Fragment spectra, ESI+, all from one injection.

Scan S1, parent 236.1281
strong (>30%): 236.1284 [precursor] 167.0704 [C9H11O3+ (C4H7N lost)]
medium (5-30%): 124.0757 [C7H10NO+] 70.0655 [C4H8N+]
weak (<5%): 221.1056 220.0976 [C12H14NO3+ (CH4 lost)] 191.0695 [C11H11O3+ (C2H7N lost)] 183.1380 176.0468 168.0738
-> Tentative composition C13H18NO3+. Eluted at 1.7 min.

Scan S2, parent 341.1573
strong (>30%): 341.1576 [precursor]
medium (5-30%): 305.1749 267.1561 [C13H24NaO4+ (C2H2O3 lost)] 153.0909 [C9H13O2+] 125.0962 123.0804 111.0805 [C7H11O+] 109.0649 [C7H9O+] 107.0855 [C8H11+] 101.0597 [C5H9O2+] 99.0443 [C5H7O2+] 97.0649 [C6H9O+] 95.0492 [C6H7O+] 93.0699 [C7H9+]
-> Likely formula C15H26O7 ([M+Na]+, ion C15H26NaO7+). This ion alone may not settle the call. Eluted at 2.7 min.

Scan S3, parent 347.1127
strong (>30%): 299.0911 [C17H15O5+ (CH4O2 lost)] 193.0498 [C10H9O4+] 149.0598 [C9H9O2+] 137.0598 [C8H9O2+] 107.0491 [C7H7O+]
medium (5-30%): 329.1005 [C18H17O6+ (H2O lost)] 317.1018 [C17H17O6+ (CH2O lost)] 181.0497 [C9H9O4+] 162.0676 [C10H10O2+•] 150.0679 [C9H10O2+•] 149.0960 [C10H13O+] 147.0441 [C9H7O2+] 121.0649 [C8H9O+] 119.0491 [C8H7O+]
-> Likely formula C18H18O7 ([M+H]+, ion C18H19O7+). Eluted at 2.2 min.

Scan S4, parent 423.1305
strong (>30%): 226.0836 [C11H14O5+•] 225.0759 [C11H13O5+] 208.0732 [C11H12O4+•] 197.0445 [C9H9O5+] 181.0497 [C9H9O4+] 165.0548 [C9H9O3+]
medium (5-30%): 207.0652 [C11H11O4+] 197.0811 [C10H13O4+] 193.0495 [C10H9O4+] 180.0782 [C10H12O3+•] 155.0704 [C8H11O3+] 153.0548 [C8H9O3+] 137.0597 [C8H9O2+] 123.0438 [C7H7O2+]
-> Likely formula C20H22O10 ([M+H]+, ion C20H23O10+). Eluted at 2.8 min.
Possible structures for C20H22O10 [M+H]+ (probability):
- COc1cc(C(=O)C(CO)Oc2c(OC)cc(C(=O)O)cc2OC)cc(OC)c1O 0.47
- something else 0.53

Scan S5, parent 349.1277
strong (>30%): 151.0391 [C8H7O3+]
medium (5-30%): 303.1219 [C17H19O5+ (CH2O2 lost)]
weak (<5%): 207.0654 [C11H11O4+]
-> Ion formula C18H21O7+; adduct and structure open. Eluted at 2.7 min.

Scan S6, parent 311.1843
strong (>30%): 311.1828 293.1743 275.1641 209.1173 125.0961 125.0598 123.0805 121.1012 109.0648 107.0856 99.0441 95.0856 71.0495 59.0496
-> Unknown. Eluted at 2.8 min.

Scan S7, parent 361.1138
strong (>30%): 199.0602 [C9H11O5+] 155.0702 [C8H11O3+] 140.0468 [C7H8O3+•]
medium (5-30%): 200.0622 181.0497 [C9H9O4+] 123.0439 [C7H7O2+] 95.0489 [C6H7O+] 85.0284
weak (<5%): 353.8059 251.7753 114.0914 113.0590 89.0094 69.0341
-> Level 3: related to the [M+H]+ ion of 1-O-(3,4,5-Trimethoxybenzoyl)-b-D-glucopyranoside, COc1cc(C(=O)OC2OC(CO)C(O)C(O)C2O)cc(OC)c1OC, with -CH2 (-14.0157 Da). Formula C15H20O10, [M+H]+. The formula is firmer than the structure. Eluted at 1.1 min.

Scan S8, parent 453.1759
strong (>30%): 227.0916 [C11H15O5+] 209.0810 [C11H13O4+] 181.0496 [C9H9O4+] 155.0704 [C8H11O3+]
medium (5-30%): 225.0757 [C11H13O5+] 191.0701 [C11H11O3+] 181.0855 [C10H13O3+] 179.0706 [C10H11O3+] 177.0545 [C10H9O3+] 167.0705 [C9H11O3+] 149.0598 [C9H9O2+] 140.0469 [C7H8O3+•] 123.0442 [C7H7O2+] 73.0288 [C3H5O2+]
-> Ion formula C22H29O10+; adduct and structure open. Class: Organooxygen compounds. Eluted at 2.4 min.

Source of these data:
Source: Homo sapiens
Mass spectrometer: Q Exactive
Sample metadata: method: C18 positive ESI, Q Exactive; clinical group: healthy; material: anal region; extract: ethanol-water (9:1)
Title: Amerindians UrbanizationGradient
